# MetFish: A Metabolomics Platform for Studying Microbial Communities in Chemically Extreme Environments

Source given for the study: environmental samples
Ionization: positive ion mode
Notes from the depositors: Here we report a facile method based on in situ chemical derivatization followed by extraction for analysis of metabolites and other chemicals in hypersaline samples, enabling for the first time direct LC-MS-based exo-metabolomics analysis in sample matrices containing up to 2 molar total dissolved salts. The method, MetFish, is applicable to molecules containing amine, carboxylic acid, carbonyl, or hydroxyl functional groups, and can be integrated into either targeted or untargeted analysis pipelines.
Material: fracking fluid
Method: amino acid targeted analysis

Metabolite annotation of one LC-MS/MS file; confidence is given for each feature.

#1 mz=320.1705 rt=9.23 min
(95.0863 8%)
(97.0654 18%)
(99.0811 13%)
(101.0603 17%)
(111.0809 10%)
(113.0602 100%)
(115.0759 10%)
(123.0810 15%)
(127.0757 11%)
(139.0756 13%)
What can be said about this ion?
Assigned ions: 139.0756 C8H11O2+, 123.0810 C8H11O+, 113.0602 C6H9O2+, 101.0603 C5H9O2+, 99.0811 C6H11O+, 97.0654 C6H9O+. Likely formula C14H22O7 ([M+NH4]+, ion C14H26NO7+). Confidence 0.92.

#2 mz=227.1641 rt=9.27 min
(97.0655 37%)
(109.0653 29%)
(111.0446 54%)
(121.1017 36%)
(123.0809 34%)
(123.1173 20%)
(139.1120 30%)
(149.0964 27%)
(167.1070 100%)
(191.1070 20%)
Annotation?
Fragments: 167.1070 C10H15O2+, 139.1120 C9H15O+, 123.0809 C8H11O+, 121.1017 C9H13+, 111.0446 C6H7O2+, 97.0655 C6H9O+. Likely formula C13H22O3 ([M+H]+, ion C13H23O3+). Confidence 0.92.

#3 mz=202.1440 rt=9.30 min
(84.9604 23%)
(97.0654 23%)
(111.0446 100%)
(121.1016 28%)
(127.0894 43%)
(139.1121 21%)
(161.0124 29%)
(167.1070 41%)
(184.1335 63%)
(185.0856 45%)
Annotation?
Fragments: 184.1335 C10H18NO2+, 111.0446 C6H7O2+. The ion is C10H20NO3+. Confidence 0.98.

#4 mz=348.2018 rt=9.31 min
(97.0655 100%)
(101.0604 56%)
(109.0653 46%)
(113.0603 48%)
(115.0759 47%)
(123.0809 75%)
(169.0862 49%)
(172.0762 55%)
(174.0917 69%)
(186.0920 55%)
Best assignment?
Fragments: 123.0809 C8H11O+, 97.0655 C6H9O+. The ion is C16H30NO7+. Confidence 0.93.

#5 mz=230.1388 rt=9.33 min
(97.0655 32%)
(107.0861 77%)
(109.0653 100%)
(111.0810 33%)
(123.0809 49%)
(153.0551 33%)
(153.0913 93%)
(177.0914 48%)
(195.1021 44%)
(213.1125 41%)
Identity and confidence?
Main product ions: 153.0913 C9H13O2+, 109.0653 C7H9O+. The ion is C11H20NO4+. Confidence 1.00.

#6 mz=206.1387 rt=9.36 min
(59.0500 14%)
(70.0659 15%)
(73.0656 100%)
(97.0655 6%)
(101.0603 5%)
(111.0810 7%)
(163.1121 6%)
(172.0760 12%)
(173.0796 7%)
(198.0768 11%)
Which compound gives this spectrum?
Fragments: 73.0656 C4H9O+, 70.0659 C4H8N+, 59.0500 C3H7O+. The ion is C9H20NO4+. Confidence 0.91.

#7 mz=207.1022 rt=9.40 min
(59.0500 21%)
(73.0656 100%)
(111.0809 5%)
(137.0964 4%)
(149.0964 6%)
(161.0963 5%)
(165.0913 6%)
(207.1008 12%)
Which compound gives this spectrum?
Peaks explained: 165.0913 C10H13O2+, 149.0964 C10H13O+, 73.0656 C4H9O+, 59.0500 C3H7O+. The ion is C12H15O3+. Confidence 0.99.

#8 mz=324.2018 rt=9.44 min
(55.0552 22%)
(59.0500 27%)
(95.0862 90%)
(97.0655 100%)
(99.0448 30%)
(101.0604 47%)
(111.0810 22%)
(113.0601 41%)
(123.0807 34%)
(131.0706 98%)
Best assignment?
Fragment formulas: 131.0706 C6H11O3+, 97.0655 C6H9O+. Likely formula C14H26O7 ([M+NH4]+, ion C14H30NO7+). Confidence 0.92.

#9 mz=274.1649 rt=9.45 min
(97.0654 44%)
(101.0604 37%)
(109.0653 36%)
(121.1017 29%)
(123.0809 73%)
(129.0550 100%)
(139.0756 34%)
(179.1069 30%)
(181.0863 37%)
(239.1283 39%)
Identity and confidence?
Fragments: 239.1283 C13H19O4+, 181.0863 C10H13O3+, 129.0550 C6H9O3+, 123.0809 C8H11O+, 101.0604 C5H9O2+, 97.0654 C6H9O+. Likely formula C13H20O5 ([M+NH4]+, ion C13H24NO5+). Confidence 0.97.

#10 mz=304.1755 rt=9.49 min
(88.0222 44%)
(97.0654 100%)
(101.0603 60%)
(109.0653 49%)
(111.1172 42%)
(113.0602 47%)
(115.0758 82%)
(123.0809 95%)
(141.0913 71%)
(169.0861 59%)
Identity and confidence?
Peaks explained: 123.0809 C8H11O+, 115.0758 C6H11O2+, 97.0654 C6H9O+. Likely formula C14H22O6 ([M+NH4]+, ion C14H26NO6+). Confidence 0.93.

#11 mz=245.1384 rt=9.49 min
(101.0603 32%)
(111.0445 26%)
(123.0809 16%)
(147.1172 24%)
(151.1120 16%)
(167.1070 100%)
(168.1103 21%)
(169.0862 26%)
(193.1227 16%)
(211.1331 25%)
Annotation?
Peaks explained: 169.0862 C9H13O3+, 167.1070 C10H15O2+, 111.0445 C6H7O2+, 101.0603 C5H9O2+. Best ion formula, uncertain: C12H21O5+. Confidence 0.78.

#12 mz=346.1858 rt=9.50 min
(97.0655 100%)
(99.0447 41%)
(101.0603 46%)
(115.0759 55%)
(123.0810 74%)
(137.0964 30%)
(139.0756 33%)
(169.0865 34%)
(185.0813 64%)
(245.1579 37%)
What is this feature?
Fragments: 185.0813 C9H13O4+, 123.0810 C8H11O+, 115.0759 C6H11O2+, 101.0603 C5H9O2+, 99.0447 C5H7O2+, 97.0655 C6H9O+. Likely formula C16H24O7 ([M+NH4]+, ion C16H28NO7+). Confidence 0.95.

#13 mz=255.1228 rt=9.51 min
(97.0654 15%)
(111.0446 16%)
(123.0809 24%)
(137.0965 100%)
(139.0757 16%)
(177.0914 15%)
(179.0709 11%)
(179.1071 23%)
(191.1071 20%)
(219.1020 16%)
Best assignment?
Likely formula C13H18O5 ([M+H]+, ion C13H19O5+). Confidence 0.92.

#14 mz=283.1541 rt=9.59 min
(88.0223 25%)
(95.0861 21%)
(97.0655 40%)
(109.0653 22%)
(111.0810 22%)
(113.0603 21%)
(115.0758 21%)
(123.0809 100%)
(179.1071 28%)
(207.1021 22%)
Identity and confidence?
Main product ions: 179.1071 C11H15O2+, 123.0809 C8H11O+, 111.0810 C7H11O+, 97.0655 C6H9O+. The ion is C15H23O5+. Confidence 0.97.

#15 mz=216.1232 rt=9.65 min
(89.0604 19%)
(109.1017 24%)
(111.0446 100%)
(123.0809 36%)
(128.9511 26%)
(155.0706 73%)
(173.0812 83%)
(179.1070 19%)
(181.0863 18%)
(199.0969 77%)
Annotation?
Peaks explained: 173.0812 C8H13O4+, 111.0446 C6H7O2+. The ion is C10H18NO4+. Confidence 1.00.

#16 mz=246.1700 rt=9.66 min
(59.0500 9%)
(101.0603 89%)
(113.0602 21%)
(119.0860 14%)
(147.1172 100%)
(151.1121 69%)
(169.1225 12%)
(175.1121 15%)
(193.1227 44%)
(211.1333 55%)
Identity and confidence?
Main product ions: 211.1333 C12H19O3+, 151.1121 C10H15O+, 147.1172 C11H15+, 101.0603 C5H9O2+. Likely formula C12H20O4 ([M+NH4]+, ion C12H24NO4+). Confidence 0.98.

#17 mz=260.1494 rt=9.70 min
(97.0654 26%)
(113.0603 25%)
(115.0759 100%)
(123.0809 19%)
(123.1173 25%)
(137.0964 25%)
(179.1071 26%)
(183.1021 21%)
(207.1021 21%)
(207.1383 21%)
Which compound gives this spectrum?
Fragment formulas: 179.1071 C11H15O2+, 137.0964 C9H13O+, 115.0759 C6H11O2+, 97.0654 C6H9O+. Likely formula C12H18O5 ([M+NH4]+, ion C12H22NO5+). Confidence 0.96.

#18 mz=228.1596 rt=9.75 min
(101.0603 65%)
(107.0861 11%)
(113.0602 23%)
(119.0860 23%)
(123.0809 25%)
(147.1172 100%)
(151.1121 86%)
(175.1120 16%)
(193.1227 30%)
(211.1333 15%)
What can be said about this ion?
Peaks explained: 193.1227 C12H17O2+, 151.1121 C10H15O+, 147.1172 C11H15+, 123.0809 C8H11O+, 119.0860 C9H11+, 101.0603 C5H9O2+. The ion is C12H22NO3+. Confidence 1.00.

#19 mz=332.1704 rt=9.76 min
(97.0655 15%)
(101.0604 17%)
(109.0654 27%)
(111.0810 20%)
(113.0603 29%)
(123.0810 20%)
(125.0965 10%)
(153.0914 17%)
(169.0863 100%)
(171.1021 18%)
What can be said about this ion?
Main product ions: 169.0863 C9H13O3+, 113.0603 C6H9O2+. Likely formula C15H22O7 ([M+NH4]+, ion C15H26NO7+). Confidence 0.92.

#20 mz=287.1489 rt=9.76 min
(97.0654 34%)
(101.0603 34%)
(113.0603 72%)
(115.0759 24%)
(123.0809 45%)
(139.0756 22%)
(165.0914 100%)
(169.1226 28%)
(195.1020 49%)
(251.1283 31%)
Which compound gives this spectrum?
Peaks explained: 195.1020 C11H15O3+, 165.0914 C10H13O2+, 123.0809 C8H11O+, 113.0603 C6H9O2+, 101.0603 C5H9O2+, 97.0654 C6H9O+. Best ion formula, uncertain: C14H23O6+. Confidence 0.66.

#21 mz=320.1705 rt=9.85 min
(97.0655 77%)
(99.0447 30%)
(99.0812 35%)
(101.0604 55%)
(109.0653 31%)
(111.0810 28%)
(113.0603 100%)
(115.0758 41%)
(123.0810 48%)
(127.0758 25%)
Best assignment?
Main product ions: 123.0810 C8H11O+, 115.0758 C6H11O2+, 113.0603 C6H9O2+, 101.0604 C5H9O2+, 99.0812 C6H11O+, 97.0655 C6H9O+. Likely formula C14H22O7 ([M+NH4]+, ion C14H26NO7+). Confidence 0.94.

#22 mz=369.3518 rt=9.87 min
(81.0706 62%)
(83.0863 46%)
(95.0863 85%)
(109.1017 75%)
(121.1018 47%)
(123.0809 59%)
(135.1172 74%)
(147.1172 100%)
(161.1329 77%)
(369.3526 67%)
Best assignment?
Fragment formulas: 161.1329 C12H17+, 147.1172 C11H15+, 135.1172 C10H15+, 109.1017 C8H13+, 95.0863 C7H11+, 81.0706 C6H9+. The ion is C27H45+. Likely class: Steroids and steroid derivatives. Confidence 1.00.

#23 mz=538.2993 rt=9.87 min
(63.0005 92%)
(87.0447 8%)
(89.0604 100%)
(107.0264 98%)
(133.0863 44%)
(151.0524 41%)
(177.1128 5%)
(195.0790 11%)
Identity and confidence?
Assigned ions: 133.0863 C6H13O3+, 107.0264 C4H8ClO+, 89.0604 C4H9O2+, 63.0005 C2H4Cl+. Likely formula C22H45ClO11 ([M+NH4]+, ion C22H49ClNO11+). Likely class: Organooxygen compounds. Confidence 0.93.
Possible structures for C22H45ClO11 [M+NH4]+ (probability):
- OCCOCCOCCOCCOCCOCCOCCOCCOCCOCCOCCCl (46%)
- something else (54%)

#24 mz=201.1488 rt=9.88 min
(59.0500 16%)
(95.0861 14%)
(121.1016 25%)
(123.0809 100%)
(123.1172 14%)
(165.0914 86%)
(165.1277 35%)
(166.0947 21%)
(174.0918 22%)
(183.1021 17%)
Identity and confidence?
Peaks explained: 165.1277 C11H17O+, 123.0809 C8H11O+, 121.1016 C9H13+. The ion is C11H21O3+. Confidence 0.98.

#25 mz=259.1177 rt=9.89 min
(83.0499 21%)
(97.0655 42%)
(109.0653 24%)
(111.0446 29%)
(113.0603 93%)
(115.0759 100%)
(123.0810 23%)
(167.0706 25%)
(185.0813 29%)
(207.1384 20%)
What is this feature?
Main product ions: 115.0759 C6H11O2+, 113.0603 C6H9O2+. Likely formula C12H18O6 ([M+H]+, ion C12H19O6+). Confidence 0.73.

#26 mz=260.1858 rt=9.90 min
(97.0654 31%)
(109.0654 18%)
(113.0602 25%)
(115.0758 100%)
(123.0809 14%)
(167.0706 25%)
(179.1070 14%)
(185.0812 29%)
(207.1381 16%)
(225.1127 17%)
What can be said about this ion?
Fragments: 207.1381 C13H19O2+, 179.1070 C11H15O2+, 115.0758 C6H11O2+, 113.0602 C6H9O2+, 109.0654 C7H9O+, 97.0654 C6H9O+. Likely formula C13H22O4 ([M+NH4]+, ion C13H26NO4+). Confidence 0.96.

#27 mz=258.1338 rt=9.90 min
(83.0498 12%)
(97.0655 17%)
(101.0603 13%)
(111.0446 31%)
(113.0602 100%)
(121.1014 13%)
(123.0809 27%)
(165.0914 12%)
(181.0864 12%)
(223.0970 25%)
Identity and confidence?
Main product ions: 113.0602 C6H9O2+, 111.0446 C6H7O2+. The ion is C12H20NO5+. Confidence 0.91.

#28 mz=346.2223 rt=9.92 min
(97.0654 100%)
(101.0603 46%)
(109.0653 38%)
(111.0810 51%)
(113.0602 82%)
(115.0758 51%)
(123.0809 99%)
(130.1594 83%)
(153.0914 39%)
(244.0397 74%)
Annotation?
Peaks explained: 123.0809 C8H11O+, 115.0758 C6H11O2+, 113.0602 C6H9O2+, 111.0810 C7H11O+, 101.0603 C5H9O2+, 97.0654 C6H9O+. The ion is C17H32NO6+. Confidence 0.96.

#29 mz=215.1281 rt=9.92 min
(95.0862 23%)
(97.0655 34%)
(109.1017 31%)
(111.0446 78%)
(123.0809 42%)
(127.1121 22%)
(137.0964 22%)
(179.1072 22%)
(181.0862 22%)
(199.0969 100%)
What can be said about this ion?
Peaks explained: 199.0969 C10H15O4+, 123.0809 C8H11O+, 111.0446 C6H7O2+. The ion is C11H19O4+. Confidence 0.97.

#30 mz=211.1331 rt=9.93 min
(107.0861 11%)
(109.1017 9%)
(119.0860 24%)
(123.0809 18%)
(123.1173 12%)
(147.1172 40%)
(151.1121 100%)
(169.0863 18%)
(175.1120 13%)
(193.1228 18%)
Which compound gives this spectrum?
Main product ions: 151.1121 C10H15O+, 147.1172 C11H15+, 119.0860 C9H11+. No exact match. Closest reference: Methyl jasmonate, CCC=CCC1C(=O)CCC1CC(=O)OC ([M+H]+ 225.1485), shifted by -14.0157 (-CH2). Formula C12H18O3, [M+H]+. The link is tentative.

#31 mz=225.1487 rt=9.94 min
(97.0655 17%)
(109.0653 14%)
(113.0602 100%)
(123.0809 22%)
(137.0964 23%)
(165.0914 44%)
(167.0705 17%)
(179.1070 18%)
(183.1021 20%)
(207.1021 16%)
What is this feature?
Fragments: 165.0914 C10H13O2+, 137.0964 C9H13O+, 123.0809 C8H11O+, 113.0602 C6H9O2+. The ion is C13H21O3+. Confidence 1.00.

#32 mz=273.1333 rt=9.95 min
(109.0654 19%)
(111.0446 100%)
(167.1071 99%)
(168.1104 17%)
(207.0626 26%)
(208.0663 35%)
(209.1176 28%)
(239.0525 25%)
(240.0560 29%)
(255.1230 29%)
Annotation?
Peaks explained: 255.1230 C13H19O5+, 167.1071 C10H15O2+, 111.0446 C6H7O2+. The ion is C13H21O6+. Confidence 0.96.

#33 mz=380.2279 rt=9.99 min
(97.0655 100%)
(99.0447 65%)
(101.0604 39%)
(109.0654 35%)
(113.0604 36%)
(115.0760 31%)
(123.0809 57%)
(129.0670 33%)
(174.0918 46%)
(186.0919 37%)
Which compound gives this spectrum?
The ion is C17H34NO8+. Confidence 0.97.

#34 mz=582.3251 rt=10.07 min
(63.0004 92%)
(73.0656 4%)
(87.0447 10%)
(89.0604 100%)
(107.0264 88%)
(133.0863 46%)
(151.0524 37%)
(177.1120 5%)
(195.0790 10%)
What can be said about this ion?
Fragment formulas: 89.0604 C4H9O2+, 63.0004 C2H4Cl+. Likely formula C24H49ClO12 ([M+NH4]+, ion C24H53ClNO12+). Likely class: Organooxygen compounds. Confidence 0.92.
Possible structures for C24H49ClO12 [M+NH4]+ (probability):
- OCCOCCOCCOCCOCCOCCOCCOCCOCCOCCOCCOCCCl (47%)
- something else (53%)

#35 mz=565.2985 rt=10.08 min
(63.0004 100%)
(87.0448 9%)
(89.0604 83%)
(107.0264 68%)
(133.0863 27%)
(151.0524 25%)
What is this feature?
The ion is C24H50ClO12+. Another ion of the same compound would help confirm this. Confidence 0.92.

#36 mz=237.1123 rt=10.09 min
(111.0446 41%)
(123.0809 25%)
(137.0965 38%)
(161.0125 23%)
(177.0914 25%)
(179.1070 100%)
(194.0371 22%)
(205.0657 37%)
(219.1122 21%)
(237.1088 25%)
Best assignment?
Main product ions: 179.1070 C11H15O2+, 137.0965 C9H13O+, 111.0446 C6H7O2+. The ion is C13H17O4+. Confidence 0.98.

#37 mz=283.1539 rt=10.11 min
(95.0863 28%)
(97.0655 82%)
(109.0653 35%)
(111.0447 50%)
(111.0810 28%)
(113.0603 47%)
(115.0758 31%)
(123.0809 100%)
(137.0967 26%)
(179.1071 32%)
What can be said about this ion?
Assigned ions: 123.0809 C8H11O+, 111.0447 C6H7O2+, 97.0655 C6H9O+. Likely formula C15H22O5 ([M+H]+, ion C15H23O5+). Confidence 0.74.

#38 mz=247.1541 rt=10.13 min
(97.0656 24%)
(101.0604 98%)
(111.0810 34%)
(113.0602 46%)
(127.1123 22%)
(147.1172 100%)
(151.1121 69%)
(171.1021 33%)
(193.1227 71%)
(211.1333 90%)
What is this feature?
Assigned ions: 147.1172 C11H15+, 101.0604 C5H9O2+. Likely formula C12H22O5 ([M+H]+, ion C12H23O5+). Confidence 0.96.
